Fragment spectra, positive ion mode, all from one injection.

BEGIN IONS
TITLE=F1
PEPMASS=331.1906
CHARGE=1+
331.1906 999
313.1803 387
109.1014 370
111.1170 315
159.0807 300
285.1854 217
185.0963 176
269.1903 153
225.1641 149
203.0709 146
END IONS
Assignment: Fragments: 313.1803 C20H25O3+, 111.1170 C8H15+, 109.1014 C8H13+. Ion formula C20H27O4+; adduct and structure open. (p = 1.00). Retention 9.0 min.

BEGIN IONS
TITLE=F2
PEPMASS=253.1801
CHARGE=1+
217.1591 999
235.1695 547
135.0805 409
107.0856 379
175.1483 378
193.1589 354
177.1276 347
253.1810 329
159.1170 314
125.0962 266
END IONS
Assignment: Ion formula C15H25O3+; adduct and structure open. (p = 1.00). Retention 9.0 min.

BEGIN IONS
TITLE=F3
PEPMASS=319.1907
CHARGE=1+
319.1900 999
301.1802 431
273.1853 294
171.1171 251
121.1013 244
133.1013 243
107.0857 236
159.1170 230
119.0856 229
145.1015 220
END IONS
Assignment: Ion formula C19H27O4+; adduct and structure open. (p = 1.00). Retention 9.0 min.

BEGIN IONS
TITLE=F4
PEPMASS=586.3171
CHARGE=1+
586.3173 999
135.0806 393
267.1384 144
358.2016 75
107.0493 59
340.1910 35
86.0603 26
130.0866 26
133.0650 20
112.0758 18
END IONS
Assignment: C36H44NO6+; most likely C36H43NO6 as [M+H]+. No structure assigned. (p = 0.94). Retention 9.0 min.
Candidates for C36H43NO6 [M+H]+, with the chance of each: CC(C)(c1ccc(O)cc1)c1ccc(OCC(O)CNCC(O)COc2ccc(C(C)(C)c3ccc(O)cc3)cc2)cc1 (in silico) 0.18; other 0.82

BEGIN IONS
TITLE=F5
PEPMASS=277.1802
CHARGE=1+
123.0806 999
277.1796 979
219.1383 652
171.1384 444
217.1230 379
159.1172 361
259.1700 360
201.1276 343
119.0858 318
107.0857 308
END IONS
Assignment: Fragments: 219.1383 C14H19O2+, 171.1384 C10H19O2+. Ion formula C17H25O3+; adduct and structure open. (p = 1.00). Retention 9.0 min.

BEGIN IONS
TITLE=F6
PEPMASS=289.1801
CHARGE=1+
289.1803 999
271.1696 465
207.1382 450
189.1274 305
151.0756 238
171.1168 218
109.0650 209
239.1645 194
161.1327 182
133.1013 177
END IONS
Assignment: Ion formula C18H25O3+; adduct and structure open. (p = 1.00). Retention 9.0 min.

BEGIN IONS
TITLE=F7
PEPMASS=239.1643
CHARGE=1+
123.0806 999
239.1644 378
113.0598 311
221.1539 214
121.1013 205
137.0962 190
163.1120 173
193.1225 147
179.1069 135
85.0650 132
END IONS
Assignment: Ion formula C14H23O3+; adduct and structure open. (p = 1.00) Co-elutes with F6, which gives this ion as a fragment: possibly formed in the source. Retention 9.0 min.

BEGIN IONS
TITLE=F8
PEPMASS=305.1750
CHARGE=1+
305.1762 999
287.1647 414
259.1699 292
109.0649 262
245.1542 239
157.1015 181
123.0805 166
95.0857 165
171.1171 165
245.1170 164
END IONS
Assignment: Ion formula C18H25O4+; adduct and structure open. (p = 1.00). Retention 9.0 min.

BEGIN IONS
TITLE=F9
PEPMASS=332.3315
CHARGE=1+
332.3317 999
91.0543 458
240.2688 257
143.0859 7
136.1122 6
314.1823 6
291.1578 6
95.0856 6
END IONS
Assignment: Main product ions: 240.2688 C16H34N+, 91.0543 C7H7+. Ion formula C23H42N+; adduct and structure open. (p = 1.00). Retention 9.0 min.

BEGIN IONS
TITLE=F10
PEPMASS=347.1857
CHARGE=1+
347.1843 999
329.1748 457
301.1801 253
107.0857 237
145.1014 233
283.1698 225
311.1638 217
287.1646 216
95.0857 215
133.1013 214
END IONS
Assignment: Ion formula C20H27O5+; adduct and structure open. (p = 1.00). Retention 9.0 min.

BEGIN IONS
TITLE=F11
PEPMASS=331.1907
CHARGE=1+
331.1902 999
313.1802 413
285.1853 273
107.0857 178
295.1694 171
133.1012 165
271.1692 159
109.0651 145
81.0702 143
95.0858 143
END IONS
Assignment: Ion formula C20H27O4+; adduct and structure open. (p = 1.00). Retention 9.1 min.

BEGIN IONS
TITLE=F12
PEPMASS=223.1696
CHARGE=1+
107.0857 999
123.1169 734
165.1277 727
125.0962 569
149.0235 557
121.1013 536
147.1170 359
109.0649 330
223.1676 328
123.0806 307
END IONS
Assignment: Main product ions: 165.1277 C11H17O+, 123.1169 C9H15+, 107.0857 C8H11+. C14H23O2+; most likely C14H22O2 as [M+H]+. No structure assigned. (p = 0.88). Retention 9.1 min.

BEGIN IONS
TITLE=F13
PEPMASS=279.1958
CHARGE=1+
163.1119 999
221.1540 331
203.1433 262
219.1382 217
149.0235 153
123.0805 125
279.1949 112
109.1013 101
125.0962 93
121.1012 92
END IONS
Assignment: Main product ions: 221.1540 C14H21O2+, 219.1382 C14H19O2+, 203.1433 C14H19O+, 163.1119 C11H15O+, 125.0962 C8H13O+, 109.1013 C8H13+. Ion formula C17H27O3+; adduct and structure open. (p = 1.00). Retention 9.1 min.

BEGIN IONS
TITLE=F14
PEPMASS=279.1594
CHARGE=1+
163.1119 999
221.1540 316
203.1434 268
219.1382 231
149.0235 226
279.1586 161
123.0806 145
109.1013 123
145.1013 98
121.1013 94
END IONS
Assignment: Ion formula C16H23O4+; adduct and structure open. (p = 1.00). Retention 9.1 min.

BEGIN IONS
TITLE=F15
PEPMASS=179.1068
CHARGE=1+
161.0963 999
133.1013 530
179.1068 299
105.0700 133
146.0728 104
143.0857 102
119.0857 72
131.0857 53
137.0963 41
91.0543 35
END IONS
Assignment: Fragments: 161.0963 C11H13O+, 133.1013 C10H13+, 105.0700 C8H9+. Ion formula C11H15O2+; adduct and structure open. (p = 1.00). Retention 9.1 min.

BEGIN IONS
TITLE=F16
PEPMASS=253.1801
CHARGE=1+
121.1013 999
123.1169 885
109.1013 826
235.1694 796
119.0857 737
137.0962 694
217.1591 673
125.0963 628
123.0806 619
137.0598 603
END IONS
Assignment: Main product ions: 123.1169 C9H15+, 109.1013 C8H13+. C15H25O3+; most likely C15H24O3 as [M+H]+. No structure assigned. (p = 0.90). Retention 9.1 min.

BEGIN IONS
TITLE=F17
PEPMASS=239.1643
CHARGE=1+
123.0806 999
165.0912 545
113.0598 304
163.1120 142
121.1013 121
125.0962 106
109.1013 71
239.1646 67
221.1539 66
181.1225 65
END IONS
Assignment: Main product ions: 221.1539 C14H21O2+, 165.0912 C10H13O2+, 163.1120 C11H15O+, 125.0962 C8H13O+, 113.0598 C6H9O2+, 109.1013 C8H13+. Ion formula C14H23O3+; adduct and structure open. (p = 1.00). Retention 9.1 min.

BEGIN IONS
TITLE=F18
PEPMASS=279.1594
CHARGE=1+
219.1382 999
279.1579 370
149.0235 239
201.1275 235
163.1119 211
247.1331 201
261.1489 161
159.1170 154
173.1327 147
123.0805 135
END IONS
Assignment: C16H23O4+; most likely C16H22O4 as [M+H]+. No structure assigned. (p = 0.88). Retention 9.2 min.

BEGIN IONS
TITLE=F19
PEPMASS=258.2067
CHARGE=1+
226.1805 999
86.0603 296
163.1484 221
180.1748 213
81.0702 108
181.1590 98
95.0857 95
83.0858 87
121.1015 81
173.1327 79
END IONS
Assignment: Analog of Val-C6:0 (CCCCCC(=O)NC(C(=O)O)C(C)C); mass difference +42.0470, +C3H6. 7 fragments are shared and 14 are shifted. Formula C14H27NO3, [M+H]+. Treat the relationship as a lead only. Retention 9.2 min.

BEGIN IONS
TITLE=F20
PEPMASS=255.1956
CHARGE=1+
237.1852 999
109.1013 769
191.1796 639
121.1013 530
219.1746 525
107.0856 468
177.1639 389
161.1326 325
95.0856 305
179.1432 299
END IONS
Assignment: Ion formula C15H27O3+; adduct and structure open. (p = 1.00). Retention 9.2 min.

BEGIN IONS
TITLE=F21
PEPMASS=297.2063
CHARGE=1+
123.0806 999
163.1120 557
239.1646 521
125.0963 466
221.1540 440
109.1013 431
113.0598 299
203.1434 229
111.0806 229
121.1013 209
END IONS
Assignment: Ion formula probably C17H29O4+. (p = 0.79). Retention 9.3 min.

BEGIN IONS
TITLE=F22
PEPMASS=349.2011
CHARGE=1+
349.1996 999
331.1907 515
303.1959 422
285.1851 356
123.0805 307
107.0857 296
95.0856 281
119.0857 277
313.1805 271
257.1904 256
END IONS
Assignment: Ion formula C20H29O5+; adduct and structure open. (p = 0.99). Retention 9.3 min.

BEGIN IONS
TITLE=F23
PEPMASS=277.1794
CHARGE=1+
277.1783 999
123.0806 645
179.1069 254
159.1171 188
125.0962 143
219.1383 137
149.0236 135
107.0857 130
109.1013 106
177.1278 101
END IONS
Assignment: No confident match or formula. Retention 9.3 min.

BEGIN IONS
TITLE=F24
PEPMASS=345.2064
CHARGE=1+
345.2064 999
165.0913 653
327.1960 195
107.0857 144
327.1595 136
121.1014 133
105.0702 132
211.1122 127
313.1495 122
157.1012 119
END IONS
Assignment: Peaks explained: 327.1960 C21H27O3+, 165.0913 C10H13O2+, 107.0857 C8H11+. Ion formula C21H29O4+; adduct and structure open. (p = 1.00). Retention 9.3 min.

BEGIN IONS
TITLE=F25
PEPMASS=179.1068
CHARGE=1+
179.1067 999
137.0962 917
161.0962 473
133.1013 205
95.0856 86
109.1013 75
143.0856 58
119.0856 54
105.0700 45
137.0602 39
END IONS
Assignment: Main product ions: 161.0962 C11H13O+, 137.0962 C9H13O+, 133.1013 C10H13+, 95.0856 C7H11+. Ion formula C11H15O2+; adduct and structure open. Likely class: Organooxygen compounds. (p = 1.00). Retention 9.3 min.

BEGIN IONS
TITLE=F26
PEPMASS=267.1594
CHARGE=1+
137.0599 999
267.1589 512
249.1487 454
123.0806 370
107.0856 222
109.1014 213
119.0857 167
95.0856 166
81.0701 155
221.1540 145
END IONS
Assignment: Assigned ions: 249.1487 C15H21O3+, 137.0599 C8H9O2+, 107.0856 C8H11+. Ion formula C15H23O4+; adduct and structure open. (p = 1.00). Retention 9.3 min.

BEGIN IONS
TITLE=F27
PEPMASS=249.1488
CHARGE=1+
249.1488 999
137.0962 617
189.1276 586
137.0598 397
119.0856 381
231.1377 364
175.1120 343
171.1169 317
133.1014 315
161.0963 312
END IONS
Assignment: Ion formula C15H21O3+; adduct and structure open. (p = 1.00). Retention 9.4 min.

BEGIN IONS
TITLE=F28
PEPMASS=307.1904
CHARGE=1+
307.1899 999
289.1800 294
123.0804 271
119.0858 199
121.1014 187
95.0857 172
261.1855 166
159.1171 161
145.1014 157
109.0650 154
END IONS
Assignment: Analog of Damsin (C=C1C(=O)OC2C1CCC(C)C1CCC(=O)C12C); mass difference +58.0419, +C3H6O. (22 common, 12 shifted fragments) So [M+H]+ of C18H26O4. The link is tentative. Retention 9.4 min.

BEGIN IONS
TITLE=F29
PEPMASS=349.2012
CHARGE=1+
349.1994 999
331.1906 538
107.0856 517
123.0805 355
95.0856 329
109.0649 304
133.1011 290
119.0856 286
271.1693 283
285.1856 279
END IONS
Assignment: Assigned ions: 331.1906 C20H27O4+, 107.0856 C8H11+. Ion formula C20H29O5+; adduct and structure open. (p = 1.00). Retention 9.4 min.

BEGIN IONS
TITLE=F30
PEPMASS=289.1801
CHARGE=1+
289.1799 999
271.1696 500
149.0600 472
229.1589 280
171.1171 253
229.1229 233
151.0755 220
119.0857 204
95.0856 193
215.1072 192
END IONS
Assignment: Assigned ions: 271.1696 C18H23O2+, 229.1589 C16H21O+, 149.0600 C9H9O2+. Ion formula C18H25O3+; adduct and structure open. (p = 1.00). Retention 9.4 min.

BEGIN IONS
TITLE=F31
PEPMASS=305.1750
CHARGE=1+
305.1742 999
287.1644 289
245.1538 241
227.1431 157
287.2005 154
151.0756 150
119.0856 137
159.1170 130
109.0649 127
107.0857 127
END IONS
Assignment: Fragments: 287.1644 C18H23O3+, 245.1538 C16H21O2+. Ion formula C18H25O4+; adduct and structure open. (p = 1.00). Retention 9.4 min.

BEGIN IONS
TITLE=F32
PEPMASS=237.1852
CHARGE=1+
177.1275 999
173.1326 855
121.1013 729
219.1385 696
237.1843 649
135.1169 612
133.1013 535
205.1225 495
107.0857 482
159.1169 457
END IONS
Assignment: Peaks explained: 177.1275 C12H17O+, 173.1326 C13H17+. Ion formula C15H25O2+; adduct and structure open. (p = 1.00). Retention 9.5 min.

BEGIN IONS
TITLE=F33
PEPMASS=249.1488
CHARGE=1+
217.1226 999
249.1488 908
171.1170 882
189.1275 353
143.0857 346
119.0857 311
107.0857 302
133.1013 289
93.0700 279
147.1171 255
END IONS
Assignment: Assigned ions: 217.1226 C14H17O2+, 171.1170 C13H15+. Ion formula C15H21O3+; adduct and structure open. (p = 1.00). Retention 9.5 min.

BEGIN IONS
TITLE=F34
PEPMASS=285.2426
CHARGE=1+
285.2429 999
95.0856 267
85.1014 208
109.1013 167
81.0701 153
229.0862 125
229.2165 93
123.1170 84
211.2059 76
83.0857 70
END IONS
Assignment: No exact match. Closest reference: MG 18:1 ([M+H-H2O]+ 339.2894), shifted by -54.0470 (-C4H6). 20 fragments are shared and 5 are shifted. That gives C17H33O3+. The link is tentative. Retention 9.6 min.

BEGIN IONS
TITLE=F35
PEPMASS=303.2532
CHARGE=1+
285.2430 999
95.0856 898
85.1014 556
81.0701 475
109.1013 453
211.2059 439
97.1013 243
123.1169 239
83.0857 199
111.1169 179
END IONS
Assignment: Level 3: C17H34O4 | [M+H]+ | MG 14:0 or isomer. Retention 9.6 min.

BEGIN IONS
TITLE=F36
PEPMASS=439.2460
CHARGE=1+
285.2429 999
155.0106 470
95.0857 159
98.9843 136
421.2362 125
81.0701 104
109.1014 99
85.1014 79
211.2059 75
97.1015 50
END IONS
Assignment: Ion formula C20H40O8P+; adduct and structure open. (p = 0.97). Retention 9.6 min.

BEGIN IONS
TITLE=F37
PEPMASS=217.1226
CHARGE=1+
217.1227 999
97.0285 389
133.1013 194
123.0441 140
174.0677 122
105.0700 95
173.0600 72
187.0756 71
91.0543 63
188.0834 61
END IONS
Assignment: Ion formula C14H17O2+; adduct and structure open. (p = 1.00). Retention 9.6 min.

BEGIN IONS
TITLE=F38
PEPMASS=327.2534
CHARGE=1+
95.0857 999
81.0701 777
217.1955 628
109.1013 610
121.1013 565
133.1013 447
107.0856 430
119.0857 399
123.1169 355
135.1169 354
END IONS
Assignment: Ion formula C19H35O4+; adduct and structure open. (p = 1.00). Retention 9.6 min.

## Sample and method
Source given for the study: environmental samples
Acquired on: Q Exactive
Preparation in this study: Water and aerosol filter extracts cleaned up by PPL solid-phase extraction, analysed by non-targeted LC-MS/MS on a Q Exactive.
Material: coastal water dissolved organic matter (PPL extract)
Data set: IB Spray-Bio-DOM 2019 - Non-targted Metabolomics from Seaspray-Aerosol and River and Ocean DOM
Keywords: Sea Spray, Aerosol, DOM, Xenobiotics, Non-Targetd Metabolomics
